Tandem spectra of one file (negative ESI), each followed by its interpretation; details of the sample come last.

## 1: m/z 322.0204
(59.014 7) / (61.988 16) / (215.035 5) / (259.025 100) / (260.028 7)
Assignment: Formula only (level 4): ion C13H8NO9-; adduct uncertain. CE 27.5.
Peak formulas, by exact mass: 215.035 = C12H7O4-

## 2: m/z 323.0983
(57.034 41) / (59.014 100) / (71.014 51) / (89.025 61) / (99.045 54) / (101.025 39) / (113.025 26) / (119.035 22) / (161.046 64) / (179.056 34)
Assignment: Composition C12H19O10-; not identified further. Confidence 1.00. CE 27.5.
Peak formulas, by exact mass: 179.056 = C6H11O6-; 161.046 = C6H9O5-; 119.035 = C4H7O4-; 113.025 = C5H5O3-; 101.025 = C4H5O3-; 99.045 = C5H7O2-; 89.025 = C3H5O3-; 71.014 = C3H3O2-; 59.014 = C2H3O2-; 57.034 = C3H5O-

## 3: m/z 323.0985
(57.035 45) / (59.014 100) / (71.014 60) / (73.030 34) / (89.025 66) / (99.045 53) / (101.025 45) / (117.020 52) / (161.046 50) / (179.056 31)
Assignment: Composition C12H19O10-; not identified further. Confidence 1.00. CE 27.5.
Peak formulas, by exact mass: 179.056 = C6H11O6-; 161.046 = C6H9O5-; 117.020 = C4H5O4-; 101.025 = C4H5O3-; 99.045 = C5H7O2-; 89.025 = C3H5O3-; 73.030 = C3H5O2-; 71.014 = C3H3O2-; 59.014 = C2H3O2-; 57.035 = C3H5O-

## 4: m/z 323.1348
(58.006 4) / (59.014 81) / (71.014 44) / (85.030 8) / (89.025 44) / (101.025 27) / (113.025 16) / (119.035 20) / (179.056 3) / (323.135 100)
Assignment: Composition C13H23O9-; not identified further. Confidence 1.00. CE 27.5.
Peak formulas, by exact mass: 323.135 = precursor; 119.035 = C4H7O4-; 113.025 = C5H5O3-; 101.025 = C4H5O3-; 89.025 = C3H5O3-; 85.030 = C4H5O2-; 71.014 = C3H3O2-; 59.014 = C2H3O2-

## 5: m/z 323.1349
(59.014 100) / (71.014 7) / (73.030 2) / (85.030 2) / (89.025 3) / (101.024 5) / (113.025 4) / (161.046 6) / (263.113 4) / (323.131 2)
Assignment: Composition C13H23O9-; not identified further. Confidence 1.00. CE 27.5.
Peak formulas, by exact mass: 323.131 = precursor; 263.113 = C11H19O7- (C2H4O2 lost); 161.046 = C6H9O5-; 101.024 = C4H5O3-; 71.014 = C3H3O2-; 59.014 = C2H3O2-

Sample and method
Study organism: Hypericum longistylum
MS platform: Q Exactive
Data set: Reference metabolome of Hypericum longistylum, several tissues, redundant spectra removed
